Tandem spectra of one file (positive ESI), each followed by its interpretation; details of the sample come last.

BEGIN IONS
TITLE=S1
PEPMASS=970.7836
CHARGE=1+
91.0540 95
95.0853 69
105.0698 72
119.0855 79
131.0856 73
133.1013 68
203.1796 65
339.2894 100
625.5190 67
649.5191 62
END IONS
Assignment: Level 3: TG 60:11 | C63H100O6 | [M+NH4]+. Retention 26.6 min.
Peaks:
- 91.0540 C7H7+
- 95.0853 C7H11+
- 105.0698 C8H9+
- 119.0855 C9H11+
- 131.0856 C10H11+
- 133.1013 C10H13+
- 203.1796 C15H23+
- 339.2894 C21H39O3+
- 625.5190 C41H69O4+
- 649.5191 C43H69O4+

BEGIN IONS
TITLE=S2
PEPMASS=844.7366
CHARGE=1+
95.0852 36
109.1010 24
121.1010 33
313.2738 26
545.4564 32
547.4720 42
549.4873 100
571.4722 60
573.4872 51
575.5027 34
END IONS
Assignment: [M+NH4]+ of TG 50:4, C53H94O6 (rule-based lipid annotation). Retention 26.8 min.
Peaks:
- 95.0852 C7H11+
- 109.1010 C8H13+
- 121.1010 C9H13+
- 313.2738 C19H37O3+
- 545.4564 C35H61O4+
- 547.4720 C35H63O4+
- 549.4873 C35H65O4+
- 571.4722 C37H63O4+
- 573.4872 C37H65O4+
- 575.5027 C37H67O4+

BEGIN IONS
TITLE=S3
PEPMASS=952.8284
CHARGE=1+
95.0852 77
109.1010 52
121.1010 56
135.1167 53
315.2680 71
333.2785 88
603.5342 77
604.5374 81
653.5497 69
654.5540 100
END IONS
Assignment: [M+NH4]+ of TG 58:6, C61H106O6 (rule-based lipid annotation). Retention 27.8 min.
Peaks:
- 95.0852 C7H11+
- 109.1010 C8H13+
- 121.1010 C9H13+
- 135.1167 C10H15+
- 315.2680 C22H35O+
- 333.2785 C22H37O2+
- 603.5342 C39H71O4+
- 653.5497 C43H73O4+

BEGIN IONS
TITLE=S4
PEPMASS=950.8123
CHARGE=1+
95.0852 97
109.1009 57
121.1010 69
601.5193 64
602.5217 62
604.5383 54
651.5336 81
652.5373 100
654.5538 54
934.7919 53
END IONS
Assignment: Level 3: TG 58:7 | C61H104O6 | [M+NH4]+. Retention 27.4 min.
Peaks:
- 95.0852 C7H11+
- 109.1009 C8H13+
- 121.1010 C9H13+
- 601.5193 C39H69O4+
- 651.5336 C43H71O4+

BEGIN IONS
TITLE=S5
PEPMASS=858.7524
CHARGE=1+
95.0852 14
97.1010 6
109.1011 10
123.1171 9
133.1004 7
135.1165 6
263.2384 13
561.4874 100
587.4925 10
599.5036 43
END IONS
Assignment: triacylglycerol; TG 51:4; C54H96O6; [M+NH4]+. Retention 26.8 min.
Peaks:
- 95.0852 C7H11+
- 97.1010 C7H13+
- 109.1011 C8H13+
- 123.1171 C9H15+
- 133.1004 C10H13+
- 135.1165 C10H15+
- 561.4874 C36H65O4+
- 599.5036 C39H67O4+

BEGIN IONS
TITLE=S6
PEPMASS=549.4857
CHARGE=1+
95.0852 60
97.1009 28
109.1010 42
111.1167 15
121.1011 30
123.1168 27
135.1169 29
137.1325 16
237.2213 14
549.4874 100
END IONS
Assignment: Composition C35H65O4+; not identified further. Likely class: Glycerolipids. Retention 27.5 min.
Peaks:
- 95.0852 C7H11+
- 97.1009 C7H13+
- 109.1010 C8H13+
- 111.1167 C8H15+
- 121.1011 C9H13+
- 123.1168 C9H15+
- 135.1169 C10H15+
- 137.1325 C10H17+
- 237.2213 C16H29O+
- 549.4874 C35H65O4+ precursor

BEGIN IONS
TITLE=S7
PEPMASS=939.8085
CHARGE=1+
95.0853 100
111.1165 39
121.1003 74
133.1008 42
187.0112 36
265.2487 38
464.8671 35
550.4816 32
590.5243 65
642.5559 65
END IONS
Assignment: Composition C59H107N2O6+; not identified further. Another ion of the same compound would help confirm this. Retention 27.4 min.
Peaks:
- 95.0853 C7H11+
- 111.1165 C8H15+
- 121.1003 C9H13+
- 133.1008 C10H13+
- 187.0112 C6H5NO6+•
- 550.4816 C34H64NO4+

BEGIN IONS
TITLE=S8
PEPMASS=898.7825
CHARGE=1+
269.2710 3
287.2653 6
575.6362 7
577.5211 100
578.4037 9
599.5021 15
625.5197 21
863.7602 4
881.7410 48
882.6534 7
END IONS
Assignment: Composition C57H104NO6+; not identified further. Retention 27.4 min.
Peaks:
- 577.5211 C40H67NO+•
- 599.5021 C39H67O4+
- 625.5197 C41H69O4+

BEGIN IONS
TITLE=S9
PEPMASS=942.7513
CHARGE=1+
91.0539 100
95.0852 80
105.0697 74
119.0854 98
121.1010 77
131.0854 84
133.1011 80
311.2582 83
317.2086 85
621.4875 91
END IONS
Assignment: Level 3: TG 58:11 | C61H96O6 | [M+NH4]+. Retention 26.1 min.
Peaks:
- 91.0539 C7H7+
- 95.0852 C7H11+
- 105.0697 C8H9+
- 119.0854 C9H11+
- 121.1010 C9H13+
- 131.0854 C10H11+
- 133.1011 C10H13+
- 311.2582 C19H35O3+
- 621.4875 C41H65O4+

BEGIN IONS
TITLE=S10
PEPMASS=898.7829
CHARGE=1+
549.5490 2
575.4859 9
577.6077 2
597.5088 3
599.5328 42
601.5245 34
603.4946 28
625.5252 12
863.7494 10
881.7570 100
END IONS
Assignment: C57H104NO6+; most likely C57H100O6 as [M+NH4]+. No structure assigned. Retention 27.2 min.
Peaks:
- 863.7494 C57H99O5+ (H2O + NH3 lost)
- 881.7570 C57H101O6+ (NH3 lost)

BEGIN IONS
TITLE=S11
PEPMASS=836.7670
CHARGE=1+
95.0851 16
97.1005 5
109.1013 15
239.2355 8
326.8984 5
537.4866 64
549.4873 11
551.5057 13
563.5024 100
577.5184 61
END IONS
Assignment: triacylglycerol; TG 49:1; C52H98O6; [M+NH4]+. Retention 27.7 min.
Peaks:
- 95.0851 C7H11+
- 97.1005 C7H13+
- 109.1013 C8H13+
- 537.4866 C34H65O4+
- 549.4873 C35H65O4+
- 563.5024 C36H67O4+
- 577.5184 C37H69O4+

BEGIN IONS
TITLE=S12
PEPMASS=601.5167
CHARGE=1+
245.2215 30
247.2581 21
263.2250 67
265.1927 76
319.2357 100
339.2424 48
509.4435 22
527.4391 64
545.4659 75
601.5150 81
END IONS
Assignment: Unassigned. Retention 27.5 min.

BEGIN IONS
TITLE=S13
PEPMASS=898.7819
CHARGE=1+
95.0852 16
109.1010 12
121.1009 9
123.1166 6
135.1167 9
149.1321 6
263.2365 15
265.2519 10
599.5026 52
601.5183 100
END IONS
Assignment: Level 3: TG 54:5 | C57H100O6 | [M+NH4]+. Retention 27.1 min.
Peaks:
- 95.0852 C7H11+
- 109.1010 C8H13+
- 121.1009 C9H13+
- 123.1166 C9H15+
- 135.1167 C10H15+
- 149.1321 C11H17+
- 263.2365 C18H31O+
- 265.2519 C18H33O+
- 599.5026 C39H67O4+
- 601.5183 C39H69O4+

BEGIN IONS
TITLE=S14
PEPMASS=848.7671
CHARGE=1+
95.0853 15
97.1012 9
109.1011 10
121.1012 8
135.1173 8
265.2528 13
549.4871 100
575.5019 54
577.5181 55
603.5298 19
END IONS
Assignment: Lipid: TG 50:2 (C53H98O6, [M+NH4]+). Retention 27.4 min.
Peaks:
- 95.0853 C7H11+
- 97.1012 C7H13+
- 109.1011 C8H13+
- 121.1012 C9H13+
- 135.1173 C10H15+
- 265.2528 C18H33O+
- 549.4871 C35H65O4+
- 575.5019 C37H67O4+
- 577.5181 C37H69O4+

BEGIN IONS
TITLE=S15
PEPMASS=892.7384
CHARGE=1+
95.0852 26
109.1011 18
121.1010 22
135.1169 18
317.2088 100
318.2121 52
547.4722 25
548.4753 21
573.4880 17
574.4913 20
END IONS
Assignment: Level 3: TG 54:8 | C57H94O6 | [M+NH4]+. Retention 26.1 min.
Peaks:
- 95.0852 C7H11+
- 109.1011 C8H13+
- 121.1010 C9H13+
- 135.1169 C10H15+
- 547.4722 C35H63O4+
- 573.4880 C37H65O4+

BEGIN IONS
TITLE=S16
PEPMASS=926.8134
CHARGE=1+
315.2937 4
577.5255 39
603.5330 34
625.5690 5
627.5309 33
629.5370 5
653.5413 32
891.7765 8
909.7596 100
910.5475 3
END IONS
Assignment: Level 3: TG 56:5 | C59H104O6 | [M+NH4]+. Retention 27.8 min.
Peaks:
- 603.5330 C39H71O4+
- 891.7765 C59H103O5+ (H2O + NH3 lost)

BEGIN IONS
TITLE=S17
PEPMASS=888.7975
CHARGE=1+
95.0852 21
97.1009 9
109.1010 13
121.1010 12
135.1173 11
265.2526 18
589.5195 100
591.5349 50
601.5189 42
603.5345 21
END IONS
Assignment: triacylglycerol; TG 53:3; C56H102O6; [M+NH4]+. Retention 27.7 min.
Peaks:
- 95.0852 C7H11+
- 97.1009 C7H13+
- 109.1010 C8H13+
- 121.1010 C9H13+
- 135.1173 C10H15+
- 265.2526 C18H33O+
- 589.5195 C38H69O4+
- 591.5349 C38H71O4+
- 601.5189 C39H69O4+
- 603.5345 C39H71O4+

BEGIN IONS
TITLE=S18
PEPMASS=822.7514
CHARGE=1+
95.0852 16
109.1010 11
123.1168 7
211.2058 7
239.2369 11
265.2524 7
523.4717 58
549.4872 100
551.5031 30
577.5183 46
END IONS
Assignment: Lipid: TG 48:1 (C51H96O6, [M+NH4]+). Retention 27.6 min.
Peaks:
- 95.0852 C7H11+
- 109.1010 C8H13+
- 123.1168 C9H15+
- 211.2058 C14H27O+
- 239.2369 C16H31O+
- 265.2524 C18H33O+
- 523.4717 C33H63O4+
- 549.4872 C35H65O4+
- 551.5031 C35H67O4+
- 577.5183 C37H69O4+

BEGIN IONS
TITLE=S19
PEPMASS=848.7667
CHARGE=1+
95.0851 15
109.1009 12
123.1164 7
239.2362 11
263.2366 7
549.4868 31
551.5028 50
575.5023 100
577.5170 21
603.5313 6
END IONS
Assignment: Lipid: TG 50:2 (C53H98O6, [M+NH4]+). Retention 27.6 min.
Peaks:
- 95.0851 C7H11+
- 109.1009 C8H13+
- 123.1164 C9H15+
- 239.2362 C16H31O+
- 263.2366 C18H31O+
- 549.4868 C35H65O4+
- 551.5028 C35H67O4+
- 575.5023 C37H67O4+
- 577.5170 C37H69O4+

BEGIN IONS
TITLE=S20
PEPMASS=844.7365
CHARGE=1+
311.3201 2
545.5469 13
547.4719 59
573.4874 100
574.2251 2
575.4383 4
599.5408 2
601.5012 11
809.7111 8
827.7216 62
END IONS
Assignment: Level 3: TG 50:4 | C53H94O6 | [M+NH4]+. Retention 26.5 min.
Peaks:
- 547.4719 C35H63O4+
- 573.4874 C37H65O4+

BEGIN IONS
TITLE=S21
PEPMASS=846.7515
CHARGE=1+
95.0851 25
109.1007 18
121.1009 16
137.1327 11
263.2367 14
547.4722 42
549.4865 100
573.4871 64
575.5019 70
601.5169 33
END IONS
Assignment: Level 3: TG 50:3 | C53H96O6 | [M+NH4]+. Retention 27.1 min.
Peaks:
- 95.0851 C7H11+
- 109.1007 C8H13+
- 121.1009 C9H13+
- 137.1327 C10H17+
- 263.2367 C18H31O+
- 547.4722 C35H63O4+
- 549.4865 C35H65O4+
- 573.4871 C37H65O4+
- 575.5019 C37H67O4+
- 601.5169 C39H69O4+

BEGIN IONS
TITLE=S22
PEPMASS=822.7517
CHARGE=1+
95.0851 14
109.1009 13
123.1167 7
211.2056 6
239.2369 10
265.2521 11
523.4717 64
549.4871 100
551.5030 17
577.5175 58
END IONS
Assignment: Lipid: TG 48:1 (C51H96O6, [M+NH4]+). Retention 27.5 min.
Peaks:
- 95.0851 C7H11+
- 109.1009 C8H13+
- 123.1167 C9H15+
- 211.2056 C14H27O+
- 239.2369 C16H31O+
- 265.2521 C18H33O+
- 523.4717 C33H63O4+
- 549.4871 C35H65O4+
- 551.5030 C35H67O4+
- 577.5175 C37H69O4+

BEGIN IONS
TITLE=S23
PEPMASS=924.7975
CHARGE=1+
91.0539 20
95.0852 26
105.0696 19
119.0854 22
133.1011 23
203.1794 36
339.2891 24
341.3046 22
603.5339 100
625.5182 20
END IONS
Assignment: triacylglycerol; TG 56:6; C59H102O6; [M+NH4]+. Retention 27.5 min.
Peaks:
- 91.0539 C7H7+
- 95.0852 C7H11+
- 105.0696 C8H9+
- 119.0854 C9H11+
- 133.1011 C10H13+
- 203.1794 C15H23+
- 339.2891 C21H39O3+
- 341.3046 C21H41O3+
- 603.5339 C39H71O4+
- 625.5182 C41H69O4+

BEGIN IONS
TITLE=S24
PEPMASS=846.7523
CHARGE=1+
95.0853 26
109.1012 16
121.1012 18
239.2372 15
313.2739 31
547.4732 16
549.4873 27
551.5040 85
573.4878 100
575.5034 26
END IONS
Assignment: triacylglycerol; TG 50:3; C53H96O6; [M+NH4]+. Sum composition; the individual chains are not resolved. Retention 27.3 min.
Peaks:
- 95.0853 C7H11+
- 109.1012 C8H13+
- 121.1012 C9H13+
- 239.2372 C16H31O+
- 313.2739 C19H37O3+
- 547.4732 C35H63O4+
- 549.4873 C35H65O4+
- 551.5040 C35H67O4+
- 573.4878 C37H65O4+
- 575.5034 C37H67O4+

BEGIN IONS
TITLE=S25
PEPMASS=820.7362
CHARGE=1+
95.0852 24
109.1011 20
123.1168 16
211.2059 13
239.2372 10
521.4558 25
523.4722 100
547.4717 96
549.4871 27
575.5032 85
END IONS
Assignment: Level 3: TG 48:2 | C51H94O6 | [M+NH4]+. Retention 27.1 min.
Peaks:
- 95.0852 C7H11+
- 109.1011 C8H13+
- 123.1168 C9H15+
- 211.2059 C14H27O+
- 239.2372 C16H31O+
- 521.4558 C33H61O4+
- 523.4722 C33H63O4+
- 547.4717 C35H63O4+
- 549.4871 C35H65O4+
- 575.5032 C37H67O4+

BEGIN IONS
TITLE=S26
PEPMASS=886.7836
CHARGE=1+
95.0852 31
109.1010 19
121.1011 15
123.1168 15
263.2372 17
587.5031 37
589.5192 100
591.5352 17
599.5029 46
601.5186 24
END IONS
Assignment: triacylglycerol; TG 53:4; C56H100O6; [M+NH4]+. Retention 27.4 min.
Peaks:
- 95.0852 C7H11+
- 109.1010 C8H13+
- 121.1011 C9H13+
- 123.1168 C9H15+
- 263.2372 C18H31O+
- 587.5031 C38H67O4+
- 589.5192 C38H69O4+
- 591.5352 C38H71O4+
- 599.5029 C39H67O4+
- 601.5186 C39H69O4+

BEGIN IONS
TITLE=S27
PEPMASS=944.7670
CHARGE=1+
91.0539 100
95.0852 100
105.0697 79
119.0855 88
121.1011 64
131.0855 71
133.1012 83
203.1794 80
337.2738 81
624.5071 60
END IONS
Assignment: triacylglycerol; TG 58:10; C61H98O6; [M+NH4]+. Retention 26.4 min.
Peaks:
- 91.0539 C7H7+
- 95.0852 C7H11+
- 105.0697 C8H9+
- 119.0855 C9H11+
- 121.1011 C9H13+
- 131.0855 C10H11+
- 133.1012 C10H13+
- 203.1794 C15H23+
- 337.2738 C21H37O3+

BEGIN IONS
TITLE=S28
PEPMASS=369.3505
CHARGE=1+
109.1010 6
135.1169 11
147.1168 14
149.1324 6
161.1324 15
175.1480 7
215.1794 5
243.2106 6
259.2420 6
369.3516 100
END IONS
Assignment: Composition C27H45+; not identified further. Retention 27.8 min.
Peaks:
- 109.1010 C8H13+
- 135.1169 C10H15+
- 147.1168 C11H15+
- 149.1324 C11H17+
- 161.1324 C12H17+
- 175.1480 C13H19+
- 215.1794 C16H23+
- 243.2106 C18H27+
- 259.2420 C19H31+
- 369.3516 C27H45+ precursor

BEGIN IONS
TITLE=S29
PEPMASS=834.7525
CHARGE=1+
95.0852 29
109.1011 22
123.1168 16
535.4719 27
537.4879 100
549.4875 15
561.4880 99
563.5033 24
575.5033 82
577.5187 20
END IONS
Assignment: Level 3: TG 49:2 | C52H96O6 | [M+NH4]+. Retention 27.4 min.
Peaks:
- 95.0852 C7H11+
- 109.1011 C8H13+
- 123.1168 C9H15+
- 535.4719 C34H63O4+
- 537.4879 C34H65O4+
- 549.4875 C35H65O4+
- 561.4880 C36H65O4+
- 563.5033 C36H67O4+
- 575.5033 C37H67O4+
- 577.5187 C37H69O4+

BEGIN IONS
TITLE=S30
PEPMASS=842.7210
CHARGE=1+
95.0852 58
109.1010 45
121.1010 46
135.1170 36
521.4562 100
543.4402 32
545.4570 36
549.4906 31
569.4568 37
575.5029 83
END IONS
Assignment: Composition C53H96NO6+; not identified further. Retention 26.4 min.
Peaks:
- 95.0852 C7H11+
- 109.1010 C8H13+
- 121.1010 C9H13+
- 135.1170 C10H15+
- 521.4562 C33H61O4+
- 543.4402 C35H59O4+
- 545.4570 C35H61O4+
- 549.4906 C38H63NO+•
- 569.4568 C37H61O4+
- 575.5029 C37H67O4+

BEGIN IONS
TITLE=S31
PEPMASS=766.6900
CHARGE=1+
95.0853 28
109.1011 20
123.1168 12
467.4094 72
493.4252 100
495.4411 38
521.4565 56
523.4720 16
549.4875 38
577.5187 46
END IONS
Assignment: Lipid: TG 44:1 (C47H88O6, [M+NH4]+). Retention 26.5 min.
Peaks:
- 95.0853 C7H11+
- 109.1011 C8H13+
- 123.1168 C9H15+
- 467.4094 C29H55O4+
- 493.4252 C31H57O4+
- 495.4411 C31H59O4+
- 521.4565 C33H61O4+
- 523.4720 C33H63O4+
- 549.4875 C35H65O4+
- 577.5187 C37H69O4+

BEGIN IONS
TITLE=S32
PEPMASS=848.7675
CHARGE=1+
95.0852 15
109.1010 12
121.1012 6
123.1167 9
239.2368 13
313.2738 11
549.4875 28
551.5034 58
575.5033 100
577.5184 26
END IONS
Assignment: [M+NH4]+ of TG 50:2, C53H98O6 (rule-based lipid annotation). Retention 27.7 min.
Peaks:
- 95.0852 C7H11+
- 109.1010 C8H13+
- 121.1012 C9H13+
- 123.1167 C9H15+
- 239.2368 C16H31O+
- 313.2738 C19H37O3+
- 549.4875 C35H65O4+
- 551.5034 C35H67O4+
- 575.5033 C37H67O4+
- 577.5184 C37H69O4+

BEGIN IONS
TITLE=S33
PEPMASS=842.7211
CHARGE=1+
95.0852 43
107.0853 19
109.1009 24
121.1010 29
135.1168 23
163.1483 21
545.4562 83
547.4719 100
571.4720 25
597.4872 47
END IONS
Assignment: [M+NH4]+ of TG 50:5, C53H92O6 (rule-based lipid annotation). Retention 26.2 min.
Peaks:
- 95.0852 C7H11+
- 107.0853 C8H11+
- 109.1009 C8H13+
- 121.1010 C9H13+
- 135.1168 C10H15+
- 163.1483 C12H19+
- 545.4562 C35H61O4+
- 547.4719 C35H63O4+
- 571.4720 C37H63O4+
- 597.4872 C39H65O4+

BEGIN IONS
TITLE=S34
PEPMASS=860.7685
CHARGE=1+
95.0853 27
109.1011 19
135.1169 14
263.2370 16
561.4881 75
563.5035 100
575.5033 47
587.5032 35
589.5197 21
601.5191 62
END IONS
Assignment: [M+NH4]+ of TG 51:3, C54H98O6 (rule-based lipid annotation). Only the total of carbons and double bonds is known. Retention 27.3 min.
Peaks:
- 95.0853 C7H11+
- 109.1011 C8H13+
- 135.1169 C10H15+
- 263.2370 C18H31O+
- 561.4881 C36H65O4+
- 563.5035 C36H67O4+
- 575.5033 C37H67O4+
- 587.5032 C38H67O4+
- 589.5197 C38H69O4+
- 601.5191 C39H69O4+

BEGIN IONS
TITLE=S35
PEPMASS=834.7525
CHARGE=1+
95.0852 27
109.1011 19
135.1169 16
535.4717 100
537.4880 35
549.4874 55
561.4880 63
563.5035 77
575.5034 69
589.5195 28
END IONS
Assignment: Lipid: TG 49:2 (C52H96O6, [M+NH4]+). Retention 27.2 min.
Peaks:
- 95.0852 C7H11+
- 109.1011 C8H13+
- 135.1169 C10H15+
- 535.4717 C34H63O4+
- 537.4880 C34H65O4+
- 549.4874 C35H65O4+
- 561.4880 C36H65O4+
- 563.5035 C36H67O4+
- 575.5034 C37H67O4+
- 589.5195 C38H69O4+

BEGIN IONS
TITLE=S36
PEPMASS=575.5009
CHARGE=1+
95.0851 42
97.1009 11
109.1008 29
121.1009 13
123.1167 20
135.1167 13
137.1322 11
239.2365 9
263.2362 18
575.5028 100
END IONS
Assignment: C37H67O4+; most likely C37H68O5 as [M+H-H2O]+. No structure assigned. Retention 27.5 min.
Peaks:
- 95.0851 C7H11+
- 97.1009 C7H13+
- 109.1008 C8H13+
- 121.1009 C9H13+
- 123.1167 C9H15+
- 135.1167 C10H15+
- 137.1322 C10H17+
- 239.2365 C16H31O+
- 263.2362 C18H31O+
- 575.5028 C37H67O4+ precursor

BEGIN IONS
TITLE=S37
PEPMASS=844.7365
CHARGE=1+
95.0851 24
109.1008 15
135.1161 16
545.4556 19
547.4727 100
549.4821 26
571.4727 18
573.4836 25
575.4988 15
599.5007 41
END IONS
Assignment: Lipid: TG 50:4 (C53H94O6, [M+NH4]+). Only the total of carbons and double bonds is known. Retention 26.6 min.
Peaks:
- 95.0851 C7H11+
- 109.1008 C8H13+
- 135.1161 C10H15+
- 545.4556 C35H61O4+
- 547.4727 C35H63O4+
- 571.4727 C37H63O4+
- 599.5007 C39H67O4+

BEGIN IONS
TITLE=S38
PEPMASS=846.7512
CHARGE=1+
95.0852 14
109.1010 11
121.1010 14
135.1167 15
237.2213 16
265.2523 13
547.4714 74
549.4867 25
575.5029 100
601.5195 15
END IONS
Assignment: Level 3: TG 50:3 | C53H96O6 | [M+NH4]+. Retention 27.0 min.
Peaks:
- 95.0852 C7H11+
- 109.1010 C8H13+
- 121.1010 C9H13+
- 135.1167 C10H15+
- 237.2213 C16H29O+
- 265.2523 C18H33O+
- 547.4714 C35H63O4+
- 549.4867 C35H65O4+
- 575.5029 C37H67O4+
- 601.5195 C39H69O4+

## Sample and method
Source: Homo sapiens
Study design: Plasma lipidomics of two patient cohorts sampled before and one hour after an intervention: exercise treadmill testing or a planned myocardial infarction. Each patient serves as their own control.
This injection: method: LC-MS positive mode, Orbitrap Velos, CSH column; material: plasma; extract: modified Folch chloroform/methanol
Title: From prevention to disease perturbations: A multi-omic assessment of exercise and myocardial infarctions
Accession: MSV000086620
